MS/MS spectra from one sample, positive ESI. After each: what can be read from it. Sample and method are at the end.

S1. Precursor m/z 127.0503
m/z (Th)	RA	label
54.0345	2	C3H4N+ loss of C2H3NO2
56.0501	3	C3H6N+ loss of C2HNO2
81.0340	1
81.0453	1	C4H5N2+ loss of CH2O2
82.0292	4	C4H4NO+ loss of CH3NO
84.0449	14	C4H6NO+ loss of HNCO
109.0290	2
109.0400	12	C5H5N2O+ loss of H2O
110.0239	45	C5H4NO2+ loss of NH3
127.0502	100	precursor
Assignment: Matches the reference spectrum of Thymine. Formula C5H6N2O2, ion [M+H]+, structure Cc1cnc(O)nc1O. Compound class: Diazines. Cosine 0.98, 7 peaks. Retention 0.4 min.

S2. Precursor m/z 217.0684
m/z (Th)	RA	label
55.0549	4	C4H7+
56.9655	14
69.0341	3	C4H5O+
71.0496	3	C4H7O+
72.0813	5
73.0654	4	C4H9O+
79.0546	3	C6H7+
81.0339	4	C5H5O+
83.0498	6	C5H7O+
84.9601	3
85.0290	3	C4H5O2+
95.0496	3	C6H7O+
97.0287	3	C5H5O2+
98.9756	3
99.0443	6	C5H7O2+
111.0440	5	C6H7O2+
121.0647	3
125.0596	4	C7H9O2+ loss of H5NaO4
127.0387	3	C6H7O3+ loss of CH7NaO3
145.0170	11
147.0327	3
155.0703	3
163.0278	15
165.0434	4
185.0421	44	C6H10NaO5+ loss of CH4O
191.0228	3
199.0565	8
217.0683	100	precursor
Assignment: Likely formula C7H14O6 ([M+Na]+, ion C7H14NaO6+). Retention 0.3 min.
Structure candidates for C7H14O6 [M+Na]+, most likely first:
- 0.10 Methyl beta-galactoside, COC1OC(CO)C(O)C(O)C1O
- 0.05 methyl alpha-fructofuranoside, COC1(CO)OC(CO)C(O)C1O
- 0.05 3-O-Methyl-Beta-Glucopyranose, COC1C(O)C(O)OC(CO)C1O
- 0.04 Methyl alpha-glucofuranoside, COC1OC(C(O)CO)C(O)C1O
- 0.04 3,5-bis(hydroxymethyl)-2-methoxyoxolane-3,4-diol, COC1OC(CO)C(O)C1(O)CO
- 0.72 not listed

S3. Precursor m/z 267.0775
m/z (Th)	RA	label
73.0287	1
81.0339	1
84.9600	1
85.0285	1
153.0407	1
176.0556	12	C7H9N2NaO2+•
195.0338	2
203.0790	76	C9H12N2NaO2+ loss of CH4OS
206.9966	1
207.0163	1
208.0987	2
221.0873	1
221.1080	1
223.0870	2
244.1050	1
249.1019	1
252.0535	1
267.0777	100	precursor
Assignment: Likely formula C10H16N2O3S ([M+Na]+, ion C10H16N2NaO3S+). Likely class: Carboxylic acids and derivatives. This ion alone may not settle the call. Retention 0.3 min.

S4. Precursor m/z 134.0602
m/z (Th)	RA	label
53.0393	3	C4H5+ loss of C4H3NO
55.0550	3
56.0502	2
57.0343	4	C3H5O+ loss of C5H3N
65.0390	3	C5H5+ loss of C3H3NO
66.0470	1
70.0657	3
73.0289	1
74.0607	1
77.0391	1	C6H5+ loss of C2H3NO
79.0548	16	C6H7+ loss of C2HNO
80.0500	1	C5H6N+ loss of C3H2O
88.0215	1
88.0762	1
91.0546	1	C7H7+ loss of HNCO
95.0496	10	C6H7O+ loss of C2HN
96.0449	2	C5H6NO+ loss of C3H2
97.0650	1
98.0604	12
99.0444	2
102.0917	3
105.0451	2
106.0655	15	C7H8N+ loss of CO
107.0497	1
116.0707	2
117.0548	2
124.0762	1
134.0602	100	precursor
Assignment: Composition C8H8NO+; not identified further. Retention 0.3 min.

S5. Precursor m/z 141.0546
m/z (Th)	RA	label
53.0393	6	C4H5+ loss of C3H4O3
55.0186	3	C3H3O+ loss of C4H6O2
55.0549	47	C4H7+ loss of C3H2O3
56.9655	8
58.9333	4
65.0394	4	C5H5+ loss of C2H4O3
67.0549	76	C5H7+ loss of C2H2O3
69.0342	3
69.0704	6	C5H9+ loss of C2O3
70.0658	2
71.0498	4
73.0653	4
79.0547	13	C6H7+ loss of CH2O3
81.0340	10	C5H5O+ loss of C2H4O2
85.0288	2
95.0496	95	C6H7O+ loss of CH2O2
96.0526	2
97.0287	9
97.0652	25	C6H9O+ loss of CO2
99.0443	4
113.0600	18	C6H9O2+ loss of CO
116.9725	9
117.9695	8
117.9828	4
118.9678	3
123.0140	5
123.0442	100	C7H7O2+ loss of H2O
141.0547	85	precursor
Assignment: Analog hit: 4-Hydroxybenzoic acid | O=C(O)c1ccc(O)cc1 | [M+H]+ | delta +2.0157 | +H2. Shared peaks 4, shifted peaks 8. Formula C7H8O3, [M+H]+. Most simply two more hydrogens (a reduced form), position undetermined. Treat the relationship as a lead only. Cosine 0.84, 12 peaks. Retention 0.3 min.

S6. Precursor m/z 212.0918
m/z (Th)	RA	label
70.0657	1
124.0759	3
125.0710	6
134.0602	28	C8H8NO+ loss of C2H6O3
152.0707	100	C8H10NO2+ loss of C2H4O2
153.0658	2
194.0816	6	C10H12NO3+ loss of H2O
195.0766	12
212.0916	5	precursor
Assignment: Likely formula C10H13NO4 ([M+H]+, ion C10H14NO4+). Retention 0.4 min.
Structure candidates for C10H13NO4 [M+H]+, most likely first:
- 0.08 CC(=O)OCc1c(CO)cnc(C)c1O
- 0.03 CC(=O)OCc1cnc(C)c(O)c1CO (in silico)
- 0.89 not listed

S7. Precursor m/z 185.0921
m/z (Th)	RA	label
56.9655	5
60.0451	26	C2H6NO+
69.0343	2
70.0658	100	C4H8N+
73.0291	2
73.0655	3
83.0497	3
85.0289	4	C4H5O2+
86.0970	10	C5H12N+ loss of C3HNO3
98.0604	7	C5H8NO+ loss of C3H5NO2
98.9757	3
111.0446	4
111.0556	3
114.0556	2
114.0918	2
117.9801	3
125.0602	3
125.0713	10	C6H9N2O+ loss of C2H4O2
130.9820	4
131.0189	2
137.0710	6	C7H9N2O+ loss of CH4O2
139.0866	13	C7H11N2O+ loss of CH2O2
140.1073	4
149.0672	2
157.0973	20	C7H13N2O2+ loss of CO
167.0556	3
167.0817	13	C8H11N2O2+ loss of H2O
185.0928	64	precursor
Assignment: Composition C8H13N2O3+; not identified further. Likely class: Carboxylic acids and derivatives. Retention 0.3 min.
Structure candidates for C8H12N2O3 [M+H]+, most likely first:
- 0.47 O=C1NC(CO)C(=O)N2CCCC12
- 0.53 not listed

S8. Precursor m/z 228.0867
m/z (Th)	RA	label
60.0823	4
70.0657	4	C4H8N+
85.0401	10
86.0968	7
87.1003	5
94.0657	6	C6H8N+
108.0448	9	C6H6NO+
113.0346	14
113.1073	10
116.1069	4
121.1361	4
122.0602	81	C7H8NO+
141.1022	46
150.0550	100	C8H8NO2+ loss of C2H6O3
168.0657	87	C8H10NO3+ loss of C2H4O2
169.0973	43
178.0515	4
182.0961	14
186.0768	6	C8H12NO4+ loss of C2H2O
192.0649	7	C10H10NO3+ loss of 2 H2O
210.0760	23	C10H12NO4+ loss of H2O
211.1076	71
228.0840	9
Assignment: Likely formula C10H13NO5 ([M+H]+, ion C10H14NO5+). Retention 0.4 min.

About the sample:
The study covers: Botrytis cinerea, Bacillus subtilis
Mass spectrometer: Q Exactive HF
Study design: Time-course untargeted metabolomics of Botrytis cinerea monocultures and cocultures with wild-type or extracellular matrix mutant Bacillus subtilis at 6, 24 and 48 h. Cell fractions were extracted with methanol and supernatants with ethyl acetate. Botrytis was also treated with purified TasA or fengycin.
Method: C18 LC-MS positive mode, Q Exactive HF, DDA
Study: Botrytis-Bacillus - Interaction
